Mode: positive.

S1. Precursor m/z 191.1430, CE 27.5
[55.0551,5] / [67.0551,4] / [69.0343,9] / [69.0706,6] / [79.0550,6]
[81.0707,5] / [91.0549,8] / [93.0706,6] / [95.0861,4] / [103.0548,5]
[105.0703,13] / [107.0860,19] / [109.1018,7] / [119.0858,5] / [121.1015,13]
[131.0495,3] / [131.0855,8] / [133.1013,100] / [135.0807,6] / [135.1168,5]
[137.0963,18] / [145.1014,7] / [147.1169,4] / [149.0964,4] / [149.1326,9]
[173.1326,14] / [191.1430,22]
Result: Composition C13H19O+; not identified further. (p = 1.00).
Chance of each structure: 8% CC1=CC(=O)CC(C)(C)C1C=CC(C)O as [M+H-H2O]+; 5% 4-(2,6,6-Trimethylcyclohexa-1,3-dienyl)but-3-en-2-one, CC(=O)C=CC1=C(C)C=CCC1(C)C as [M+H]+; 4% CC(=O)C=CC1C(C)=CCC(O)C1(C)C as [M+H-H2O]+; 3% Megastigmatrienone, C=CC=CC1C(C)=CC(=O)CC1(C)C as [M+H]+; 80% not listed
Peak formulas, by exact mass: 191.1430 C13H19O+ (precursor); 173.1326 C13H17+ loss of H2O; 149.1326 C11H17+ loss of C2H2O; 145.1014 C11H13+ loss of C2H6O; 137.0963 C9H13O+ loss of C4H6; 135.1168 C10H15+ loss of C3H4O; 135.0807 C9H11O+ loss of C4H8; 133.1013 C10H13+ loss of C3H6O; 131.0855 C10H11+ loss of C3H8O; 121.1015 C9H13+ loss of C4H6O; 119.0858 C9H11+ loss of C4H8O; 109.1018 C8H13+ loss of C5H6O; 107.0860 C8H11+ loss of C5H8O; 105.0703 C8H9+ loss of C5H10O; 103.0548 C8H7+ loss of C5H12O; 95.0861 C7H11+ loss of C6H8O; 93.0706 C7H9+ loss of C6H10O; 91.0549 C7H7+ loss of C6H12O; 81.0707 C6H9+ loss of C7H10O; 79.0550 C6H7+ loss of C7H12O; 69.0706 C5H9+ loss of C8H10O; 69.0343 C4H5O+ loss of C9H14; 67.0551 C5H7+ loss of C8H12O; 55.0551 C4H7+ loss of C9H12O

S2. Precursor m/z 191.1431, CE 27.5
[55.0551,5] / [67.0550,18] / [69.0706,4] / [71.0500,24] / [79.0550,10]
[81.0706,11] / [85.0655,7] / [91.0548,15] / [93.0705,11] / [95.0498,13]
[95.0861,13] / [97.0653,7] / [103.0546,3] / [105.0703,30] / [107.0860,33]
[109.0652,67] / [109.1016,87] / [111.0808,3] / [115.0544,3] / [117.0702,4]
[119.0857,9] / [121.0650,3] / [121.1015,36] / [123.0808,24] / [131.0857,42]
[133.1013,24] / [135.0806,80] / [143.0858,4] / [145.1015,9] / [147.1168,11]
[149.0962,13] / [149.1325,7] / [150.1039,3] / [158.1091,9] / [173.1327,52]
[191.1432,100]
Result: Composition C13H19O+; not identified further. (p = 1.00).
Chance of each structure for C13H18O [M+H]+: 23% 4-(2,6,6-trimethylcyclohex-2-en-1-ylidene)but-3-en-2-one, CC(=O)C=C=C1C(C)=CCCC1(C)C; 8% 4-(6,6-dimethyl-2-bicyclo[3.1.1]hept-2-enyl)but-3-en-2-one, CC(=O)C=CC1=CCC2CC1C2(C)C; 69% not listed
Peak formulas, by exact mass: 191.1432 C13H19O+ (precursor); 173.1327 C13H17+ loss of H2O; 158.1091 C12H14+•; 149.1325 C11H17+ loss of C2H2O; 149.0962 C10H13O+ loss of C3H6; 147.1168 C11H15+ loss of C2H4O; 145.1015 C11H13+ loss of C2H6O; 143.0858 C11H11+ loss of C2H8O; 135.0806 C9H11O+ loss of C4H8; 133.1013 C10H13+ loss of C3H6O; 131.0857 C10H11+ loss of C3H8O; 123.0808 C8H11O+ loss of C5H8; 121.1015 C9H13+ loss of C4H6O; 119.0857 C9H11+ loss of C4H8O; 117.0702 C9H9+ loss of C4H10O; 109.1016 C8H13+ loss of C5H6O; 109.0652 C7H9O+ loss of C6H10; 107.0860 C8H11+ loss of C5H8O; 105.0703 C8H9+ loss of C5H10O; 97.0653 C6H9O+ loss of C7H10; 95.0861 C7H11+ loss of C6H8O; 95.0498 C6H7O+ loss of C7H12; 93.0705 C7H9+ loss of C6H10O; 91.0548 C7H7+ loss of C6H12O; 85.0655 C5H9O+ loss of C8H10; 81.0706 C6H9+ loss of C7H10O; 79.0550 C6H7+ loss of C7H12O; 71.0500 C4H7O+ loss of C9H12; 69.0706 C5H9+ loss of C8H10O; 67.0550 C5H7+ loss of C8H12O; 55.0551 C4H7+ loss of C9H12O

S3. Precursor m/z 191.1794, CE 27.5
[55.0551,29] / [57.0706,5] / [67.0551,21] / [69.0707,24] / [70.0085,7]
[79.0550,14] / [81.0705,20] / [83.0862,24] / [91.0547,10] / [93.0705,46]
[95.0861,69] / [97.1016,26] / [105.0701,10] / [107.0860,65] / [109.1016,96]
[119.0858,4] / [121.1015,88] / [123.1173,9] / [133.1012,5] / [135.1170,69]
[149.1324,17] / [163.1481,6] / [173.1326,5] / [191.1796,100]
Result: Composition C14H23+; not identified further. (p = 1.00).
Peak formulas, by exact mass: 191.1796 C14H23+ (precursor); 163.1481 C12H19+ loss of C2H4; 149.1324 C11H17+ loss of C3H6; 135.1170 C10H15+ loss of C4H8; 133.1012 C10H13+ loss of C4H10; 123.1173 C9H15+ loss of C5H8; 121.1015 C9H13+ loss of C5H10; 109.1016 C8H13+ loss of C6H10; 107.0860 C8H11+ loss of C6H12; 105.0701 C8H9+ loss of C6H14; 97.1016 C7H13+ loss of C7H10; 95.0861 C7H11+ loss of C7H12; 93.0705 C7H9+ loss of C7H14; 91.0547 C7H7+ loss of C7H16; 83.0862 C6H11+ loss of C8H12; 81.0705 C6H9+ loss of C8H14; 79.0550 C6H7+ loss of C8H16; 69.0707 C5H9+ loss of C9H14; 67.0551 C5H7+ loss of C9H16; 57.0706 C4H9+ loss of C10H14; 55.0551 C4H7+ loss of C10H16

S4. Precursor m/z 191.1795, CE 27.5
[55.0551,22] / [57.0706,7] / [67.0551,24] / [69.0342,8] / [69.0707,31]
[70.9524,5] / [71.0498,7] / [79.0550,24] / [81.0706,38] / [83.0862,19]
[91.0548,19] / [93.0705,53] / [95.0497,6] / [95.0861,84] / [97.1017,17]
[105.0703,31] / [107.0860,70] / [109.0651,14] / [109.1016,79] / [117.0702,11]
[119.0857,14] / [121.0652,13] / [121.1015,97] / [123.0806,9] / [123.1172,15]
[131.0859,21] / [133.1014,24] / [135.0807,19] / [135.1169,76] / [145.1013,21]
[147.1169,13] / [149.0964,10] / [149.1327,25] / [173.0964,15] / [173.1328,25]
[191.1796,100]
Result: Composition C14H23+; not identified further. (p = 1.00).
Peak formulas, by exact mass: 191.1796 C14H23+ (precursor); 149.1327 C11H17+ loss of C3H6; 147.1169 C11H15+ loss of C3H8; 135.1169 C10H15+ loss of C4H8; 133.1014 C10H13+ loss of C4H10; 123.1172 C9H15+ loss of C5H8; 121.1015 C9H13+ loss of C5H10; 119.0857 C9H11+ loss of C5H12; 109.1016 C8H13+ loss of C6H10; 107.0860 C8H11+ loss of C6H12; 105.0703 C8H9+ loss of C6H14; 97.1017 C7H13+ loss of C7H10; 95.0861 C7H11+ loss of C7H12; 93.0705 C7H9+ loss of C7H14; 91.0548 C7H7+ loss of C7H16; 83.0862 C6H11+ loss of C8H12; 81.0706 C6H9+ loss of C8H14; 79.0550 C6H7+ loss of C8H16; 69.0707 C5H9+ loss of C9H14; 67.0551 C5H7+ loss of C9H16; 57.0706 C4H9+ loss of C10H14; 55.0551 C4H7+ loss of C10H16

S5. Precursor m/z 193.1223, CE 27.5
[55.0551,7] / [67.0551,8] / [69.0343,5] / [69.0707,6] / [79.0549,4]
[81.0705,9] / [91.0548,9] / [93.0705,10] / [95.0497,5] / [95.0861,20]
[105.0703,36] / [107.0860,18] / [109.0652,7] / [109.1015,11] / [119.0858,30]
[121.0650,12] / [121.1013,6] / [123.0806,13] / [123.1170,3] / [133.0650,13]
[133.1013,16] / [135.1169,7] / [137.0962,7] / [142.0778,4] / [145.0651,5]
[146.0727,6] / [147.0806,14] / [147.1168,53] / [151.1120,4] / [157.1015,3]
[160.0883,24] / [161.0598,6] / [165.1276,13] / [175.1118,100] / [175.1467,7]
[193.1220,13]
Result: Composition C12H17O2+; not identified further. (p = 1.00).
Chance of each structure for C12H18O3 [M+H-H2O]+: 14% Jasmonic acid, CCC=CCC1C(=O)CCC1CC(=O)O; 86% not listed
Peak formulas, by exact mass: 193.1220 C12H17O2+ (precursor); 175.1118 C12H15O+ loss of H2O; 165.1276 C11H17O+ loss of CO; 160.0883 C11H12O+•; 151.1120 C10H15O+ loss of C2H2O; 147.1168 C11H15+ loss of CH2O2; 147.0806 C10H11O+ loss of C2H6O; 145.0651 C10H9O+ loss of C2H8O; 137.0962 C9H13O+ loss of C3H4O; 135.1169 C10H15+ loss of C2H2O2; 133.1013 C10H13+ loss of C2H4O2; 133.0650 C9H9O+ loss of C3H8O; 123.0806 C8H11O+ loss of C4H6O; 121.1013 C9H13+ loss of C3H4O2; 121.0650 C8H9O+ loss of C4H8O; 119.0858 C9H11+ loss of C3H6O2; 109.1015 C8H13+ loss of C4H4O2; 109.0652 C7H9O+ loss of C5H8O; 107.0860 C8H11+ loss of C4H6O2; 105.0703 C8H9+ loss of C4H8O2; 95.0861 C7H11+ loss of C5H6O2; 95.0497 C6H7O+ loss of C6H10O; 93.0705 C7H9+ loss of C5H8O2; 91.0548 C7H7+ loss of C5H10O2; 81.0705 C6H9+ loss of C6H8O2; 79.0549 C6H7+ loss of C6H10O2; 69.0707 C5H9+ loss of C7H8O2; 69.0343 C4H5O+ loss of C8H12O; 67.0551 C5H7+ loss of C7H10O2; 55.0551 C4H7+ loss of C8H10O2

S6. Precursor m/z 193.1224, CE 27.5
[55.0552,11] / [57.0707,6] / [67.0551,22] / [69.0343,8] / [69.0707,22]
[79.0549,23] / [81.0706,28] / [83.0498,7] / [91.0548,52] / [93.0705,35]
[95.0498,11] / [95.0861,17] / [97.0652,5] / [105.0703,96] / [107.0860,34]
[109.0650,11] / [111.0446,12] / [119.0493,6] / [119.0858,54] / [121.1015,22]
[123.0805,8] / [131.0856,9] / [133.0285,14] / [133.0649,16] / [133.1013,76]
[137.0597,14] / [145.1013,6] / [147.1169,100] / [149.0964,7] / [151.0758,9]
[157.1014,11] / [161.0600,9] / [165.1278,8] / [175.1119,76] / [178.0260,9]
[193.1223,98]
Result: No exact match. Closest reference: 5-(6-Methyl-6-hydroxyheptyl)furan-2(5H)-one, CC(C)(O)CCCCCC1C=CC(=O)O1 ([M+H-H2O]+ 195.1380), shifted by -2.0157 (-H2). Ion formula C12H17O2+. Treat the relationship as a lead only. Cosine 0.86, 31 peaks.
Peak formulas, by exact mass: 193.1223 C12H17O2+ (precursor); 175.1119 C12H15O+ loss of H2O; 157.1014 C12H13+ loss of 2 H2O; 151.0758 C9H11O2+ loss of C3H6; 149.0964 C10H13O+ loss of C2H4O; 147.1169 C11H15+ loss of CH2O2; 145.1013 C11H13+ loss of CH4O2; 137.0597 C8H9O2+ loss of C4H8; 133.1013 C10H13+ loss of C2H4O2; 133.0649 C9H9O+ loss of C3H8O; 131.0856 C10H11+ loss of C2H6O2; 121.1015 C9H13+ loss of C3H4O2; 119.0858 C9H11+ loss of C3H6O2; 119.0493 C8H7O+ loss of C4H10O; 111.0446 C6H7O2+ loss of C6H10; 109.0650 C7H9O+ loss of C5H8O; 107.0860 C8H11+ loss of C4H6O2; 105.0703 C8H9+ loss of C4H8O2; 97.0652 C6H9O+ loss of C6H8O; 95.0861 C7H11+ loss of C5H6O2; 95.0498 C6H7O+ loss of C6H10O; 93.0705 C7H9+ loss of C5H8O2; 91.0548 C7H7+ loss of C5H10O2; 83.0498 C5H7O+ loss of C7H10O; 81.0706 C6H9+ loss of C6H8O2; 79.0549 C6H7+ loss of C6H10O2; 69.0707 C5H9+ loss of C7H8O2; 67.0551 C5H7+ loss of C7H10O2; 57.0707 C4H9+ loss of C8H8O2; 55.0552 C4H7+ loss of C8H10O2

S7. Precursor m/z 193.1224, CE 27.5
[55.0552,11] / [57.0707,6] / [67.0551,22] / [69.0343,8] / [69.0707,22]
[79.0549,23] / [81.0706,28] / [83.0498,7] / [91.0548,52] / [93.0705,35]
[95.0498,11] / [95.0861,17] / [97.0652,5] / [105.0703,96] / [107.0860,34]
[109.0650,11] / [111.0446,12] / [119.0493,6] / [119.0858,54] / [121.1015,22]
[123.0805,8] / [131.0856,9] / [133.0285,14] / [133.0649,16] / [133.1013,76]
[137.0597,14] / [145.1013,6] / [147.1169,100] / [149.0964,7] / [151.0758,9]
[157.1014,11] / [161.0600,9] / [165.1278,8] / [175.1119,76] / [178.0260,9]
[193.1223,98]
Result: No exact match. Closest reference: 5-(6-Methyl-6-hydroxyheptyl)furan-2(5H)-one, CC(C)(O)CCCCCC1C=CC(=O)O1 ([M+H-H2O]+ 195.1380), shifted by -2.0157 (-H2). Ion formula C12H17O2+. The scaffold is a hypothesis. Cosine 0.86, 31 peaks.
Peak formulas, by exact mass: 193.1223 C12H17O2+ (precursor); 175.1119 C12H15O+ loss of H2O; 157.1014 C12H13+ loss of 2 H2O; 151.0758 C9H11O2+ loss of C3H6; 149.0964 C10H13O+ loss of C2H4O; 147.1169 C11H15+ loss of CH2O2; 145.1013 C11H13+ loss of CH4O2; 137.0597 C8H9O2+ loss of C4H8; 133.1013 C10H13+ loss of C2H4O2; 133.0649 C9H9O+ loss of C3H8O; 131.0856 C10H11+ loss of C2H6O2; 121.1015 C9H13+ loss of C3H4O2; 119.0858 C9H11+ loss of C3H6O2; 119.0493 C8H7O+ loss of C4H10O; 111.0446 C6H7O2+ loss of C6H10; 109.0650 C7H9O+ loss of C5H8O; 107.0860 C8H11+ loss of C4H6O2; 105.0703 C8H9+ loss of C4H8O2; 97.0652 C6H9O+ loss of C6H8O; 95.0861 C7H11+ loss of C5H6O2; 95.0498 C6H7O+ loss of C6H10O; 93.0705 C7H9+ loss of C5H8O2; 91.0548 C7H7+ loss of C5H10O2; 83.0498 C5H7O+ loss of C7H10O; 81.0706 C6H9+ loss of C6H8O2; 79.0549 C6H7+ loss of C6H10O2; 69.0707 C5H9+ loss of C7H8O2; 67.0551 C5H7+ loss of C7H10O2; 57.0707 C4H9+ loss of C8H8O2; 55.0552 C4H7+ loss of C8H10O2

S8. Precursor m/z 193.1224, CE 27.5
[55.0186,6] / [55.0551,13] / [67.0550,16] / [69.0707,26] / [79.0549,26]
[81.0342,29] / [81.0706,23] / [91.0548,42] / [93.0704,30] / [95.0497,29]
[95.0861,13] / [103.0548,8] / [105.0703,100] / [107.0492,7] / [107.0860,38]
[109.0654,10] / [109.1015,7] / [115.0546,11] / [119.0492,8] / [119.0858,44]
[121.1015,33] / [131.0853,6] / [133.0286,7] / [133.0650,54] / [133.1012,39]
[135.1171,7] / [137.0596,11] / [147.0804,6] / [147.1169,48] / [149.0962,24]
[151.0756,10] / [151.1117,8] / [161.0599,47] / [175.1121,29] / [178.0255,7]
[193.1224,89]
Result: Composition C12H17O2+; not identified further. (p = 0.99).
Peak formulas, by exact mass: 193.1224 C12H17O2+ (precursor); 175.1121 C12H15O+ loss of H2O; 151.1117 C10H15O+ loss of C2H2O; 151.0756 C9H11O2+ loss of C3H6; 149.0962 C10H13O+ loss of C2H4O; 147.1169 C11H15+ loss of CH2O2; 147.0804 C10H11O+ loss of C2H6O; 137.0596 C8H9O2+ loss of C4H8; 135.1171 C10H15+ loss of C2H2O2; 133.1012 C10H13+ loss of C2H4O2; 133.0650 C9H9O+ loss of C3H8O; 131.0853 C10H11+ loss of C2H6O2; 121.1015 C9H13+ loss of C3H4O2; 119.0858 C9H11+ loss of C3H6O2; 119.0492 C8H7O+ loss of C4H10O; 115.0546 C9H7+ loss of C3H10O2; 109.1015 C8H13+ loss of C4H4O2; 109.0654 C7H9O+ loss of C5H8O; 107.0860 C8H11+ loss of C4H6O2; 107.0492 C7H7O+ loss of C5H10O; 105.0703 C8H9+ loss of C4H8O2; 103.0548 C8H7+ loss of C4H10O2; 95.0861 C7H11+ loss of C5H6O2; 95.0497 C6H7O+ loss of C6H10O; 93.0704 C7H9+ loss of C5H8O2; 91.0548 C7H7+ loss of C5H10O2; 81.0706 C6H9+ loss of C6H8O2; 81.0342 C5H5O+ loss of C7H12O; 79.0549 C6H7+ loss of C6H10O2; 69.0707 C5H9+ loss of C7H8O2; 67.0550 C5H7+ loss of C7H10O2; 55.0551 C4H7+ loss of C8H10O2; 55.0186 C3H3O+ loss of C9H14O

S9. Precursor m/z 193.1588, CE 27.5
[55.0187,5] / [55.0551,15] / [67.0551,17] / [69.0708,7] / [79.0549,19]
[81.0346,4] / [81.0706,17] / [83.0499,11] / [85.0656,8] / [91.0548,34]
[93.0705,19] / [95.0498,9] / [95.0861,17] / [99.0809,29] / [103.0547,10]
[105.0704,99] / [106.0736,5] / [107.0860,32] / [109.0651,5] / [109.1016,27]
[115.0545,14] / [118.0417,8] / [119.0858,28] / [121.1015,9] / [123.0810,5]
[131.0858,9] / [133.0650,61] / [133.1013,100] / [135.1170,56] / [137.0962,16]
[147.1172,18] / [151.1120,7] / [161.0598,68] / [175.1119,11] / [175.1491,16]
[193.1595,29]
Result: Composition C13H21O+; not identified further. (p = 1.00).
Peak formulas, by exact mass: 193.1595 C13H21O+ (precursor); 175.1491 C13H19+ loss of H2O; 151.1120 C10H15O+ loss of C3H6; 147.1172 C11H15+ loss of C2H6O; 137.0962 C9H13O+ loss of C4H8; 135.1170 C10H15+ loss of C3H6O; 133.1013 C10H13+ loss of C3H8O; 131.0858 C10H11+ loss of C3H10O; 123.0810 C8H11O+ loss of C5H10; 121.1015 C9H13+ loss of C4H8O; 119.0858 C9H11+ loss of C4H10O; 109.1016 C8H13+ loss of C5H8O; 109.0651 C7H9O+ loss of C6H12; 107.0860 C8H11+ loss of C5H10O; 105.0704 C8H9+ loss of C5H12O; 103.0547 C8H7+ loss of C5H14O; 99.0809 C6H11O+ loss of C7H10; 95.0861 C7H11+ loss of C6H10O; 95.0498 C6H7O+ loss of C7H14; 93.0705 C7H9+ loss of C6H12O; 91.0548 C7H7+ loss of C6H14O; 85.0656 C5H9O+ loss of C8H12; 83.0499 C5H7O+ loss of C8H14; 81.0706 C6H9+ loss of C7H12O; 81.0346 C5H5O+ loss of C8H16; 79.0549 C6H7+ loss of C7H14O; 69.0708 C5H9+ loss of C8H12O; 67.0551 C5H7+ loss of C8H14O; 55.0551 C4H7+ loss of C9H14O; 55.0187 C3H3O+ loss of C10H18

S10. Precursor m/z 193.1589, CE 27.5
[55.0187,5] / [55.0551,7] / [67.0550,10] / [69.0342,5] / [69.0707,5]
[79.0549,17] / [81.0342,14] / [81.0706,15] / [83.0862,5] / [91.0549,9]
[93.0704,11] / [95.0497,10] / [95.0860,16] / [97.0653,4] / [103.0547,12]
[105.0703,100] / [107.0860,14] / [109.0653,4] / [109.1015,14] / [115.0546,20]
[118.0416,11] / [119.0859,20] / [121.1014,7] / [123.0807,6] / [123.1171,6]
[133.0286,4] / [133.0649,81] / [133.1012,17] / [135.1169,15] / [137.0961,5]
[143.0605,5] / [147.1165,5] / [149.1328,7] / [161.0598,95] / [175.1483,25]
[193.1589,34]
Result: Composition C13H21O+; not identified further. (p = 1.00).
Peak formulas, by exact mass: 193.1589 C13H21O+ (precursor); 175.1483 C13H19+ loss of H2O; 149.1328 C11H17+ loss of C2H4O; 147.1165 C11H15+ loss of C2H6O; 137.0961 C9H13O+ loss of C4H8; 135.1169 C10H15+ loss of C3H6O; 133.1012 C10H13+ loss of C3H8O; 123.1171 C9H15+ loss of C4H6O; 123.0807 C8H11O+ loss of C5H10; 121.1014 C9H13+ loss of C4H8O; 119.0859 C9H11+ loss of C4H10O; 109.1015 C8H13+ loss of C5H8O; 109.0653 C7H9O+ loss of C6H12; 107.0860 C8H11+ loss of C5H10O; 105.0703 C8H9+ loss of C5H12O; 103.0547 C8H7+ loss of C5H14O; 97.0653 C6H9O+ loss of C7H12; 95.0860 C7H11+ loss of C6H10O; 95.0497 C6H7O+ loss of C7H14; 93.0704 C7H9+ loss of C6H12O; 91.0549 C7H7+ loss of C6H14O; 83.0862 C6H11+ loss of C7H10O; 81.0706 C6H9+ loss of C7H12O; 81.0342 C5H5O+ loss of C8H16; 79.0549 C6H7+ loss of C7H14O; 69.0707 C5H9+ loss of C8H12O; 69.0342 C4H5O+ loss of C9H16; 67.0550 C5H7+ loss of C8H14O; 55.0551 C4H7+ loss of C9H14O; 55.0187 C3H3O+ loss of C10H18

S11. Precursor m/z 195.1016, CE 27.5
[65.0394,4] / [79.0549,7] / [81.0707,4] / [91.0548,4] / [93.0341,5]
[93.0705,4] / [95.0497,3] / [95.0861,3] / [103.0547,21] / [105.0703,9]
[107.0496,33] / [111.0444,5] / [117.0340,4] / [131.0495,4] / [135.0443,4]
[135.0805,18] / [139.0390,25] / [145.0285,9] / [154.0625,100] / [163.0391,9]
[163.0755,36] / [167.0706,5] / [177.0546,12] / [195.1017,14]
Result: Ion C11H15O3+, likely [M+H]+ of C11H14O3; structure open. (p = 0.96).
Chance of each structure for C11H14O3 [M+H]+: 49% Methoxyeugenol, C=CCc1cc(OC)c(O)c(OC)c1; 51% not listed
Peak formulas, by exact mass: 195.1017 C11H15O3+ (precursor); 167.0706 C9H11O3+ loss of C2H4; 163.0755 C10H11O2+ loss of CH4O; 154.0625 C8H10O3+•; 139.0390 C7H7O3+ loss of C4H8; 135.0805 C9H11O+ loss of C2H4O2; 135.0443 C8H7O2+ loss of C3H8O; 131.0495 C9H7O+ loss of C2H8O2; 111.0444 C6H7O2+ loss of C5H8O; 107.0496 C7H7O+ loss of C4H8O2; 105.0703 C8H9+ loss of C3H6O3; 103.0547 C8H7+ loss of C3H8O3; 93.0705 C7H9+ loss of C4H6O3; 93.0341 C6H5O+ loss of C5H10O2; 91.0548 C7H7+ loss of C4H8O3; 81.0707 C6H9+ loss of C5H6O3; 79.0549 C6H7+ loss of C5H8O3; 65.0394 C5H5+ loss of C6H10O3

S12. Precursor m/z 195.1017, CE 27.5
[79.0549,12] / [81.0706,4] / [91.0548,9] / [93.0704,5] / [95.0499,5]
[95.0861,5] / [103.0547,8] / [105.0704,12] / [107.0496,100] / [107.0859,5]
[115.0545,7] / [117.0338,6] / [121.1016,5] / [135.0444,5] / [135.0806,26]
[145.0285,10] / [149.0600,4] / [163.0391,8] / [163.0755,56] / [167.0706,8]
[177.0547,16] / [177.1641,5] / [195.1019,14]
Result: Composition C11H15O3+; not identified further. (p = 1.00).
Chance of each structure for C11H14O3 [M+H]+: 15% 2,6-Dimethoxy-4-(1-propenyl)phenol, CC=Cc1cc(OC)c(O)c(OC)c1; 85% not listed
Peak formulas, by exact mass: 195.1019 C11H15O3+ (precursor); 167.0706 C9H11O3+ loss of C2H4; 163.0755 C10H11O2+ loss of CH4O; 149.0600 C9H9O2+ loss of C2H6O; 135.0806 C9H11O+ loss of C2H4O2; 135.0444 C8H7O2+ loss of C3H8O; 121.1016 C9H13+ loss of C2H2O3; 117.0338 C8H5O+ loss of C3H10O2; 115.0545 C9H7+ loss of C2H8O3; 107.0859 C8H11+ loss of C3H4O3; 107.0496 C7H7O+ loss of C4H8O2; 105.0704 C8H9+ loss of C3H6O3; 103.0547 C8H7+ loss of C3H8O3; 95.0861 C7H11+ loss of C4H4O3; 95.0499 C6H7O+ loss of C5H8O2; 93.0704 C7H9+ loss of C4H6O3; 91.0548 C7H7+ loss of C4H8O3; 81.0706 C6H9+ loss of C5H6O3; 79.0549 C6H7+ loss of C5H8O3

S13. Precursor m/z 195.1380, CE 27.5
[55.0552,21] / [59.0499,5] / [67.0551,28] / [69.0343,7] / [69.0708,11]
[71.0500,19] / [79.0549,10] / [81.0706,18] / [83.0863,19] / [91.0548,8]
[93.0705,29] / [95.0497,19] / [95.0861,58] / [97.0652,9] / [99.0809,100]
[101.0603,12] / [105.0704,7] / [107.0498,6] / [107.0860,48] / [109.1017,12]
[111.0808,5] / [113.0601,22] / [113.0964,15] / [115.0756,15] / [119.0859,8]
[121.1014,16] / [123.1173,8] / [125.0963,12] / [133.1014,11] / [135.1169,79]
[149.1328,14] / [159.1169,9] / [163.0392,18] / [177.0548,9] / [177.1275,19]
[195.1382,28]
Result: Composition C12H19O2+; not identified further. (p = 1.00).
Peak formulas, by exact mass: 195.1382 C12H19O2+ (precursor); 177.1275 C12H17O+ loss of H2O; 159.1169 C12H15+ loss of 2 H2O; 149.1328 C11H17+ loss of CH2O2; 135.1169 C10H15+ loss of C2H4O2; 133.1014 C10H13+ loss of C2H6O2; 125.0963 C8H13O+ loss of C4H6O; 123.1173 C9H15+ loss of C3H4O2; 121.1014 C9H13+ loss of C3H6O2; 119.0859 C9H11+ loss of C3H8O2; 115.0756 C6H11O2+ loss of C6H8; 113.0964 C7H13O+ loss of C5H6O; 113.0601 C6H9O2+ loss of C6H10; 111.0808 C7H11O+ loss of C5H8O; 109.1017 C8H13+ loss of C4H6O2; 107.0860 C8H11+ loss of C4H8O2; 107.0498 C7H7O+ loss of C5H12O; 105.0704 C8H9+ loss of C4H10O2; 101.0603 C5H9O2+ loss of C7H10; 99.0809 C6H11O+ loss of C6H8O; 97.0652 C6H9O+ loss of C6H10O; 95.0861 C7H11+ loss of C5H8O2; 95.0497 C6H7O+ loss of C6H12O; 93.0705 C7H9+ loss of C5H10O2; 91.0548 C7H7+ loss of C5H12O2; 83.0863 C6H11+ loss of C6H8O2; 81.0706 C6H9+ loss of C6H10O2; 79.0549 C6H7+ loss of C6H12O2; 71.0500 C4H7O+ loss of C8H12O; 69.0708 C5H9+ loss of C7H10O2; 69.0343 C4H5O+ loss of C8H14O; 67.0551 C5H7+ loss of C7H12O2; 59.0499 C3H7O+ loss of C9H12O; 55.0552 C4H7+ loss of C8H12O2

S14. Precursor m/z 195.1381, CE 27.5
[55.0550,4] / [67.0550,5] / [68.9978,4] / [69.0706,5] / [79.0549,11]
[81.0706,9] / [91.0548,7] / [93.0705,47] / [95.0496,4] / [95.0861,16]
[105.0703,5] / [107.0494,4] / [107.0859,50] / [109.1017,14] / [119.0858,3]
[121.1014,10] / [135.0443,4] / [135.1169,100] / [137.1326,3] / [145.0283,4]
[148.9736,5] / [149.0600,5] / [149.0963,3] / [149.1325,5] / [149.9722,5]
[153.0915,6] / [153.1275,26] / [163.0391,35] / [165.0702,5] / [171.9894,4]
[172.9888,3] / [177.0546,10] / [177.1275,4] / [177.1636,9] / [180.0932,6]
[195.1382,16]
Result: Composition C12H19O2+; not identified further. (p = 1.00).
Peak formulas, by exact mass: 195.1382 C12H19O2+ (precursor); 153.1275 C10H17O+ loss of C2H2O; 153.0915 C9H13O2+ loss of C3H6; 149.1325 C11H17+ loss of CH2O2; 135.1169 C10H15+ loss of C2H4O2; 121.1014 C9H13+ loss of C3H6O2; 109.1017 C8H13+ loss of C4H6O2; 107.0859 C8H11+ loss of C4H8O2; 107.0494 C7H7O+ loss of C5H12O; 105.0703 C8H9+ loss of C4H10O2; 95.0861 C7H11+ loss of C5H8O2; 95.0496 C6H7O+ loss of C6H12O; 93.0705 C7H9+ loss of C5H10O2; 91.0548 C7H7+ loss of C5H12O2; 81.0706 C6H9+ loss of C6H10O2; 79.0549 C6H7+ loss of C6H12O2; 69.0706 C5H9+ loss of C7H10O2; 67.0550 C5H7+ loss of C7H12O2; 55.0550 C4H7+ loss of C8H12O2

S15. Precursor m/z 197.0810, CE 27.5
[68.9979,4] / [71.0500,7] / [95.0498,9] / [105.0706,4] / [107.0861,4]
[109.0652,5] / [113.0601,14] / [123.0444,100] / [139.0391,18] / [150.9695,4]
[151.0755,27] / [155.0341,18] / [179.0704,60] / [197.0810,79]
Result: Ion C10H13O4+, likely [M+H]+ of C10H12O4; structure open. Class: Organooxygen compounds. (p = 0.95).
Chance of each structure for C10H12O4 [M+H]+: 52% 1-(2,4,6-trihydroxyphenyl)butan-1-one, CCCC(=O)c1c(O)cc(O)cc1O; 17% 2',4',5'-Trihydroxybutyrophenone, CCCC(=O)c1cc(O)c(O)cc1O; 3% 1-(2,3,5-trihydroxyphenyl)butan-1-one, CCCC(=O)c1cc(O)cc(O)c1O; 3% 1-(2,3,4-trihydroxyphenyl)butan-1-one, CCCC(=O)c1ccc(O)c(O)c1O; 25% not listed
Peak formulas, by exact mass: 197.0810 C10H13O4+ (precursor); 179.0704 C10H11O3+ loss of H2O; 155.0341 C7H7O4+ loss of C3H6; 151.0755 C9H11O2+ loss of CH2O2; 139.0391 C7H7O3+ loss of C3H6O; 123.0444 C7H7O2+ loss of C3H6O2; 113.0601 C6H9O2+ loss of C4H4O2; 109.0652 C7H9O+ loss of C3H4O3; 95.0498 C6H7O+ loss of C4H6O3; 71.0500 C4H7O+ loss of C6H6O3

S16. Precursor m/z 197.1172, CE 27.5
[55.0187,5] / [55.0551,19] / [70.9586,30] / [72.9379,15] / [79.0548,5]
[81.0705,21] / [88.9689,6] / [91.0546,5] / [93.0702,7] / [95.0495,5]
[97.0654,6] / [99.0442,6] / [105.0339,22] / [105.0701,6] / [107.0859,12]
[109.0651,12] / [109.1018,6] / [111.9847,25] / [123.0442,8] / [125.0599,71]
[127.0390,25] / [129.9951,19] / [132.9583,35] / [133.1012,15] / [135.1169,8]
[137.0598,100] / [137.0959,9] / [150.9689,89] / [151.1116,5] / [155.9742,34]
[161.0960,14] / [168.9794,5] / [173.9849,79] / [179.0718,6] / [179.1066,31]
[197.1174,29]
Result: Composition C11H17O3+; not identified further. (p = 1.00).
Peak formulas, by exact mass: 197.1174 C11H17O3+ (precursor); 179.1066 C11H15O2+ loss of H2O; 161.0960 C11H13O+ loss of 2 H2O; 151.1116 C10H15O+ loss of CH2O2; 137.0959 C9H13O+ loss of C2H4O2; 137.0598 C8H9O2+ loss of C3H8O; 135.1169 C10H15+ loss of CH2O3; 133.1012 C10H13+ loss of CH2O2 + H2O; 127.0390 C6H7O3+ loss of C5H10; 125.0599 C7H9O2+ loss of C4H8O; 123.0442 C7H7O2+ loss of C4H10O; 109.1018 C8H13+ loss of C3H4O3; 109.0651 C7H9O+ loss of C4H8O2; 107.0859 C8H11+ loss of C3H6O3; 105.0701 C8H9+ loss of C3H8O3; 105.0339 C7H5O+ loss of C4H12O2; 99.0442 C5H7O2+ loss of C6H10O; 97.0654 C6H9O+ loss of C5H8O2; 95.0495 C6H7O+ loss of C5H10O2; 93.0702 C7H9+ loss of C4H8O3; 91.0546 C7H7+ loss of C4H10O3; 81.0705 C6H9+ loss of C5H8O3; 79.0548 C6H7+ loss of C5H10O3; 55.0551 C4H7+ loss of C7H10O3; 55.0187 C3H3O+ loss of C8H14O2

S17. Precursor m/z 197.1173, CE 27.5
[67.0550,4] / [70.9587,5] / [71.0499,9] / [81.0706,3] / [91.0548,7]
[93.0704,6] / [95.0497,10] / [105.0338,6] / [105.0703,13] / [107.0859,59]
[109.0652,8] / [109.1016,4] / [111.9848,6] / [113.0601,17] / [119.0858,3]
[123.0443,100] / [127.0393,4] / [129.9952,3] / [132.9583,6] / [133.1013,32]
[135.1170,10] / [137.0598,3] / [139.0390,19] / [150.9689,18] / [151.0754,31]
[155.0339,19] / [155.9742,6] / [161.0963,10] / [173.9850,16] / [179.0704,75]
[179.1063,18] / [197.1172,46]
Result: Composition C11H17O3+; not identified further. (p = 0.92).
Peak formulas, by exact mass: 197.1172 C11H17O3+ (precursor); 179.1063 C11H15O2+ loss of H2O; 161.0963 C11H13O+ loss of 2 H2O; 151.0754 C9H11O2+ loss of C2H6O; 139.0390 C7H7O3+ loss of C4H10; 135.1170 C10H15+ loss of CH2O3; 133.1013 C10H13+ loss of CH2O2 + H2O; 127.0393 C6H7O3+ loss of C5H10; 123.0443 C7H7O2+ loss of C4H10O; 113.0601 C6H9O2+ loss of C5H8O; 109.0652 C7H9O+ loss of C4H8O2; 107.0859 C8H11+ loss of C3H6O3; 105.0703 C8H9+ loss of C3H8O3; 105.0338 C7H5O+ loss of C4H12O2; 95.0497 C6H7O+ loss of C5H10O2; 93.0704 C7H9+ loss of C4H8O3; 91.0548 C7H7+ loss of C4H10O3; 71.0499 C4H7O+ loss of C7H10O2; 67.0550 C5H7+ loss of C6H10O3

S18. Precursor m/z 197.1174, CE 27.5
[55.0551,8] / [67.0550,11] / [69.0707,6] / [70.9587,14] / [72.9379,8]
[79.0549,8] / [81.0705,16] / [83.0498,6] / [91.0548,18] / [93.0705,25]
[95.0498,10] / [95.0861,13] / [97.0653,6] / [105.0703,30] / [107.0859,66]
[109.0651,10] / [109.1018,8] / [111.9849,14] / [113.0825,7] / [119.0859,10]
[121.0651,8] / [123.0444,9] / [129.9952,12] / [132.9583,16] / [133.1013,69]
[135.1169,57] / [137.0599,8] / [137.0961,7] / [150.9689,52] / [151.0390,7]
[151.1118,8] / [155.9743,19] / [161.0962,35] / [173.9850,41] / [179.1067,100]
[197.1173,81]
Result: Formula C11H16O3, ion [M+H]+. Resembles Loliolide (CC1(C)CC(O)CC2(C)OC(=O)C=C12) but not peak for peak; possibly an isomer. Compound class: Organoheterocyclic compounds / Benzofurans. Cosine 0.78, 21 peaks.
Peak formulas, by exact mass: 197.1173 C11H17O3+ (precursor); 179.1067 C11H15O2+ loss of H2O; 161.0962 C11H13O+ loss of 2 H2O; 151.1118 C10H15O+ loss of CH2O2; 137.0961 C9H13O+ loss of C2H4O2; 137.0599 C8H9O2+ loss of C3H8O; 135.1169 C10H15+ loss of CH2O3; 133.1013 C10H13+ loss of CH2O2 + H2O; 123.0444 C7H7O2+ loss of C4H10O; 121.0651 C8H9O+ loss of C3H8O2; 119.0859 C9H11+ loss of C2H6O3; 109.1018 C8H13+ loss of C3H4O3; 109.0651 C7H9O+ loss of C4H8O2; 107.0859 C8H11+ loss of C3H6O3; 105.0703 C8H9+ loss of C3H8O3; 95.0861 C7H11+ loss of C4H6O3; 95.0498 C6H7O+ loss of C5H10O2; 93.0705 C7H9+ loss of C4H8O3; 91.0548 C7H7+ loss of C4H10O3; 83.0498 C5H7O+ loss of C6H10O2; 81.0705 C6H9+ loss of C5H8O3; 79.0549 C6H7+ loss of C5H10O3

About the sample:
Study organism: Solidago canadensis
Mass spectrometer: Q Exactive
Data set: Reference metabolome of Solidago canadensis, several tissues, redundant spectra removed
